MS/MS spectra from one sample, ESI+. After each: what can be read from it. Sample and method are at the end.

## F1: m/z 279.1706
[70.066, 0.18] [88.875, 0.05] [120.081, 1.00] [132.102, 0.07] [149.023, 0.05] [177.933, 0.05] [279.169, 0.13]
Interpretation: C15H23N2O3+; most likely C15H22N2O3 as [M+H]+. No structure assigned. Likely class: Carboxylic acids and derivatives. (p = 0.95). tR 2.4 min.
Peak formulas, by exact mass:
279.169 C15H23N2O3+ precursor
149.023 C8H5O3+ loss of C7H18N2
132.102 C6H14NO2+ loss of C9H9NO
120.081 C8H10N+ loss of C7H13NO3
70.066 C4H8N+
Structure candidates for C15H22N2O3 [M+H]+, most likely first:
COC(=O)C(NC(=O)C(N)Cc1ccccc1)C(C)C (in silico): 0.14
not listed: 0.86

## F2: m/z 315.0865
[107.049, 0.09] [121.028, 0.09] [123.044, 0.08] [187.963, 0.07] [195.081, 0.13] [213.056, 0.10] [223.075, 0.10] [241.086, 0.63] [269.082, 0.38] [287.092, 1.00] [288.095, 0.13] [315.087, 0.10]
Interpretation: Composition C17H15O6+; not identified further. (p = 1.00). tR 2.6 min.
Peak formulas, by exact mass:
315.087 C17H15O6+ precursor
287.092 C16H15O5+ loss of CO
269.082 C16H13O4+ loss of CH2O2
241.086 C15H13O3+ loss of C2H2O3
223.075 C15H11O2+ loss of C2H4O4
213.056 C13H9O3+ loss of C4H6O3
195.081 C14H11O+ loss of C3H4O5
123.044 C7H7O2+ loss of C10H8O4
121.028 C7H5O2+ loss of C10H10O4
107.049 C7H7O+

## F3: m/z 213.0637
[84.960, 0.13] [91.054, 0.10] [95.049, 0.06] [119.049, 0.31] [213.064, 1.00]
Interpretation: C10H10N2NaO2+; most likely C10H10N2O2 as [M+Na]+. No structure assigned. This ion alone may not settle the call. (p = 0.91). tR 2.8 min.
Peak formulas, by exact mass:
213.064 C10H10N2NaO2+ precursor
119.049 C8H7O+ loss of C2H3N2NaO
95.049 C6H7O+ loss of C4H3N2NaO
91.054 C7H7+ loss of C3H3N2NaO2

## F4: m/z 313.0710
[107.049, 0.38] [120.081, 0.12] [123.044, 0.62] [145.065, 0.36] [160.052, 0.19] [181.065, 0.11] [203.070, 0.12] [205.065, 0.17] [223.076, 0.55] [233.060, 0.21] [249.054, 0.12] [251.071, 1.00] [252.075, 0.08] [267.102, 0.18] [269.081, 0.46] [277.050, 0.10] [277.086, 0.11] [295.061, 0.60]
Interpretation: Formula only (level 4): C17H12O6, [M+H]+. tR 2.9 min.
Peak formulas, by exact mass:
295.061 C17H11O5+ loss of H2O
277.050 C17H9O4+ loss of 2 H2O
269.081 C16H13O4+ loss of CO2
251.071 C16H11O3+ loss of CH2O3
249.054 C16H9O3+ loss of CH2O2 + H2O
233.060 C16H9O2+ loss of CH4O4
223.076 C15H11O2+ loss of C2H2O4
205.065 C15H9O+ loss of C2H4O5
181.065 C13H9O+ loss of C4H4O5
160.052 C10H8O2+•
145.065 C10H9O+ loss of C7H4O5
123.044 C7H7O2+ loss of C10H6O4
107.049 C7H7O+

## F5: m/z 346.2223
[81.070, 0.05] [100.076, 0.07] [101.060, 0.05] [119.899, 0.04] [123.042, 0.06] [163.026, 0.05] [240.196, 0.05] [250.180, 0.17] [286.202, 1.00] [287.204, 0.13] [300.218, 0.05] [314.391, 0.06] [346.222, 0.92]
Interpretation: C17H32NO6+; most likely C17H31NO6 as [M+H]+. No structure assigned. (p = 0.74). tR 3.0 min.
Peak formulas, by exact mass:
346.222 C17H32NO6+ precursor
300.218 C16H30NO4+ loss of CH2O2
286.202 C15H28NO4+ loss of C2H4O2
250.180 C15H24NO2+ loss of C2H8O4
240.196 C14H26NO2+ loss of C3H6O4
101.060 C5H9O2+
100.076 C5H10NO+
81.070 C6H9+

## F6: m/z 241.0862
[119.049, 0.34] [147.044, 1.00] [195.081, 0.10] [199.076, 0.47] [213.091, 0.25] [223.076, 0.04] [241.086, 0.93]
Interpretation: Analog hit: p-coumaric acid | O=C(O)C=Cc1ccc(O)cc1 | [M+H]+ | delta +76.0313 | +C6H4. 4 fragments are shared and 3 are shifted. That gives C15H12O3 ([M+H]+). The link is tentative. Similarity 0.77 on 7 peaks. tR 3.6 min.
Peak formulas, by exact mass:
241.086 C15H13O3+ precursor
223.076 C15H11O2+ loss of H2O
199.076 C13H11O2+ loss of C2H2O
195.081 C14H11O+ loss of CH2O2
147.044 C9H7O2+ loss of C6H6O
119.049 C8H7O+ loss of C7H6O2

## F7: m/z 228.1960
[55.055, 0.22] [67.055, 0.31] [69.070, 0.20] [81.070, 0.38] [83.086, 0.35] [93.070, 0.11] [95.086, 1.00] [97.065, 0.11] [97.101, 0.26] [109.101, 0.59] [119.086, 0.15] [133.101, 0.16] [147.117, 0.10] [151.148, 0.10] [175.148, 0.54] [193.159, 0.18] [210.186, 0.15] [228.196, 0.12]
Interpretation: Composition C13H26NO2+; not identified further. Likely class: Fatty Acyls. (p = 1.00). tR 4.7 min.
Peak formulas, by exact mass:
228.196 C13H26NO2+ precursor
210.186 C13H24NO+ loss of H2O
193.159 C13H21O+ loss of H2O + NH3
175.148 C13H19+ loss of 2 H2O + NH3
151.148 C11H19+ loss of C2H7NO2
147.117 C11H15+ loss of C2H11NO2
133.101 C10H13+ loss of C3H13NO2
119.086 C9H11+ loss of C4H15NO2
109.101 C8H13+ loss of C5H13NO2
97.101 C7H13+ loss of C6H13NO2
97.065 C6H9O+ loss of C7H17NO
95.086 C7H11+ loss of C6H15NO2
93.070 C7H9+ loss of C6H17NO2
83.086 C6H11+ loss of C7H15NO2
81.070 C6H9+ loss of C7H17NO2
69.070 C5H9+ loss of C8H17NO2
67.055 C5H7+ loss of C8H19NO2
55.055 C4H7+ loss of C9H19NO2

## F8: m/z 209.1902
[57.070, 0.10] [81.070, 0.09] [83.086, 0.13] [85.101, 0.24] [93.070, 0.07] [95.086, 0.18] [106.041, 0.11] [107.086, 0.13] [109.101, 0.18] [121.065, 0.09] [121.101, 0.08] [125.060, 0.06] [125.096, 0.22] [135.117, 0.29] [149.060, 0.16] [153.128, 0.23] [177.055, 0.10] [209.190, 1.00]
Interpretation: Composition C14H25O+; not identified further. (p = 1.00). tR 5.3 min.
Peak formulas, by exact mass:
209.190 C14H25O+ precursor
153.128 C10H17O+ loss of C4H8
135.117 C10H15+ loss of C4H10O
125.096 C8H13O+ loss of C6H12
121.101 C9H13+ loss of C5H12O
109.101 C8H13+ loss of C6H12O
107.086 C8H11+ loss of C6H14O
95.086 C7H11+ loss of C7H14O
93.070 C7H9+ loss of C7H16O
85.101 C6H13+ loss of C8H12O
83.086 C6H11+ loss of C8H14O
81.070 C6H9+ loss of C8H16O
57.070 C4H9+ loss of C10H16O

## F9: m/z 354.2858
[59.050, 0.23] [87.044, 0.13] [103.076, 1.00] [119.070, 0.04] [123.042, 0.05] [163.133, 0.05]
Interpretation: C17H40NO6+; most likely C17H36O6 as [M+NH4]+. No structure assigned. Likely class: Organooxygen compounds. (p = 0.93). tR 5.7 min.
Peak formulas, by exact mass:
163.133 C8H19O3+ loss of C9H21NO3
119.070 C5H11O3+
103.076 C5H11O2+
87.044 C4H7O2+
59.050 C3H7O+
Structure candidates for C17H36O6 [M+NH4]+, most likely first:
CCCCOCCOCCOCOCCOCCOCCCC: 0.42
not listed: 0.58

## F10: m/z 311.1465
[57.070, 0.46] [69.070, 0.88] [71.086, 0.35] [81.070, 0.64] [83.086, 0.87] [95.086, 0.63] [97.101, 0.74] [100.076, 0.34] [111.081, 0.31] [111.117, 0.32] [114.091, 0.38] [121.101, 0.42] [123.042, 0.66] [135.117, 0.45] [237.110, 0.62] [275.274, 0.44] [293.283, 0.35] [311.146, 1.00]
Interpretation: C14H24NaO6+; most likely C14H24O6 as [M+Na]+. No structure assigned. (p = 0.94). tR 8.4 min.
Peak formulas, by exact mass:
311.146 C14H24NaO6+ precursor
237.110 C11H18NaO4+ loss of C3H6O2
135.117 C10H15+ loss of C4H9NaO6
123.042 C5H8NaO2+ loss of C9H16O4
121.101 C9H13+ loss of C5H11NaO6
111.117 C8H15+
111.081 C7H11O+
97.101 C7H13+
95.086 C7H11+
83.086 C6H11+
81.070 C6H9+
71.086 C5H11+
69.070 C5H9+
57.070 C4H9+

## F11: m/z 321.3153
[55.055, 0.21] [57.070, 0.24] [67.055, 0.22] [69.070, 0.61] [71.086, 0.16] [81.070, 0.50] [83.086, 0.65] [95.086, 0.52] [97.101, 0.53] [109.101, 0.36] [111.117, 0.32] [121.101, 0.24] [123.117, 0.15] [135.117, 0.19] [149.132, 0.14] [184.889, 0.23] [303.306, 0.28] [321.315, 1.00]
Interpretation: Composition C22H41O+; not identified further. Likely class: Fatty Acyls. (p = 1.00). tR 9.0 min.
Peak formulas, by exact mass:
321.315 C22H41O+ precursor
303.306 C22H39+ loss of H2O
149.132 C11H17+ loss of C11H24O
135.117 C10H15+ loss of C12H26O
123.117 C9H15+ loss of C13H26O
121.101 C9H13+
111.117 C8H15+
109.101 C8H13+
97.101 C7H13+
95.086 C7H11+
83.086 C6H11+
81.070 C6H9+
71.086 C5H11+
69.070 C5H9+
67.055 C5H7+
57.070 C4H9+
55.055 C4H7+

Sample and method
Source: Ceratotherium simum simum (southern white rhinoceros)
Acquired on: Q Exactive
Study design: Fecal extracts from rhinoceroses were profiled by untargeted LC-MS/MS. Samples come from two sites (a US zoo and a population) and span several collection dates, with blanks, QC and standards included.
Run details: latitude and longitude as deposited: 32.88 N, 117.23 W; material: feces; method: C18 reverse phase, positive ESI, Q Exactive; extract: methanol-water (1:1); sex: female; health: healthy; setting: zoo
Data set: SD Zoo - Rhino fecal samples 2019
